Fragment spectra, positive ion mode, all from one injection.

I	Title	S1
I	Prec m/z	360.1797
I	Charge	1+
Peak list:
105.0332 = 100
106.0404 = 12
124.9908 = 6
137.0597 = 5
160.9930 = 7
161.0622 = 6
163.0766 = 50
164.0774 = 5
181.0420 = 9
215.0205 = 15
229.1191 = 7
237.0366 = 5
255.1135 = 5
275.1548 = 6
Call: Composition C20H26NO5+; not identified further. Eluted at 3.7 min.
Chance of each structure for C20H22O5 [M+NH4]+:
- Di(propylene glycol) dibenzoate, CC(COCC(C)OC(=O)c1ccccc1)OC(=O)c1ccccc1: 13%
- 3-(3-benzoyloxypropoxy)propyl benzoate, O=C(OCCCOCCCOC(=O)c1ccccc1)c1ccccc1: 4%
- 2-(2-benzoyloxypropoxy)propyl benzoate, CC(COC(=O)c1ccccc1)OCC(C)OC(=O)c1ccccc1: 3%
- not listed: 80%
Peaks:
- m/z 137.0597 C8H9O2+
- m/z 106.0404 C7H6O+•
- m/z 105.0332 C7H5O+

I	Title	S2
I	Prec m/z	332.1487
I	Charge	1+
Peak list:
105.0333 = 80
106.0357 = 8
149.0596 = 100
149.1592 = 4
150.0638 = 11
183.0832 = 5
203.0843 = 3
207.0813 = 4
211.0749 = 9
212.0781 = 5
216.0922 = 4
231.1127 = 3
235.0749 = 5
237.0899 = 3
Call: Best structure, with high confidence: Diethylene glycol dibenzoate, O=C(OCCOCCOC(=O)c1ccccc1)c1ccccc1 (C18H18O5, [M+NH4]+). Class: Benzene and substituted derivatives. Eluted at 3.7 min.
Chance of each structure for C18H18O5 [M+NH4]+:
- Diethylene glycol dibenzoate, O=C(OCCOCCOC(=O)c1ccccc1)c1ccccc1: 93%
- not listed: 7%
Peaks:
- m/z 235.0749 C16H11O2+
- m/z 211.0749 C14H11O2+
- m/z 149.0596 C9H9O2+ (piece *CCOC(=O)c1ccccc1)
- m/z 105.0333 C7H5O+ benzoyl

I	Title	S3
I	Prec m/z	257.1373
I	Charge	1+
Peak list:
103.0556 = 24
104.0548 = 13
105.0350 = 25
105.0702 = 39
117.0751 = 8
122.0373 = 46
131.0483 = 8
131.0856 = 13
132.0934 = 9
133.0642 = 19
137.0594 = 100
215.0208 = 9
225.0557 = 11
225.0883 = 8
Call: Composition C13H21O5+; not identified further. Eluted at 3.2 min.
Chance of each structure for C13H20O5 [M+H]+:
- 6-(3-hydroxy-4-methoxyphenyl)hexane-1,2,4-triol, COc1ccc(CCC(O)CC(O)CO)cc1O: 8%
- 2-[4-(3-Hydroxypropyl)-2-methoxyphenoxy]-1,3-propanediol, COc1cc(CCCO)ccc1OC(CO)CO: 4%
- not listed: 88%
Peaks:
- m/z 137.0594 C8H9O2+
- m/z 133.0642 C9H9O+
- m/z 131.0856 C10H11+
- m/z 131.0483 C9H7O+
- m/z 105.0702 C8H9+

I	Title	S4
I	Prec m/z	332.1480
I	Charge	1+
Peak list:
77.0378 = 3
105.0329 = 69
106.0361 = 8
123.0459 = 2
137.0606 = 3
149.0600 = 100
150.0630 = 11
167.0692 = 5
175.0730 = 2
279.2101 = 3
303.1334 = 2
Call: Best structure, with high confidence: Diethylene glycol dibenzoate, O=C(OCCOCCOC(=O)c1ccccc1)c1ccccc1 (C18H18O5, [M+NH4]+). Eluted at 3.0 min.
Chance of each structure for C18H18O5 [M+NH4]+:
- Diethylene glycol dibenzoate, O=C(OCCOCCOC(=O)c1ccccc1)c1ccccc1: 93%
- not listed: 7%
Peaks:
- m/z 167.0692 C9H11O3+ (piece *OCCOC(=O)c1ccccc1)
- m/z 149.0600 C9H9O2+ (piece *CCOC(=O)c1ccccc1)
- m/z 105.0329 C7H5O+ benzoyl

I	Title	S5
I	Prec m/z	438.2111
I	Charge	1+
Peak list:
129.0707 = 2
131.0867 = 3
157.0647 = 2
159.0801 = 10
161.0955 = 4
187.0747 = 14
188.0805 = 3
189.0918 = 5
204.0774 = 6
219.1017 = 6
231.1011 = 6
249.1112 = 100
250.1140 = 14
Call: Lyoniresinol, COc1cc(C2c3c(cc(OC)c(O)c3OC)CC(CO)C2CO)cc(OC)c1O or a close isomer (C22H28O8, [M+NH4]+). Eluted at 3.6 min.
Chance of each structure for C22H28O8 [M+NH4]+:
- Lyoniresinol, COc1cc(C2c3c(cc(OC)c(O)c3OC)CC(CO)C2CO)cc(OC)c1O: 49%
- COc1cc(C2c3c(cc(OC)c(OC)c3O)CC(CO)C2CO)cc(OC)c1O: 5%
- not listed: 46%
Peaks:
- m/z 249.1112 C14H17O4+
- m/z 231.1011 C14H15O3+
- m/z 219.1017 C13H15O3+
- m/z 187.0747 C12H11O2+
- m/z 161.0955 C11H13O+
- m/z 159.0801 C11H11O+

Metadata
Organism: Homo sapiens
Instrument: maXis
Study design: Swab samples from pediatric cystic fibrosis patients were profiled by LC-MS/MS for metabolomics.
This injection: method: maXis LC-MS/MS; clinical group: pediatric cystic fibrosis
Data set: Pediatric CF samples
Accession: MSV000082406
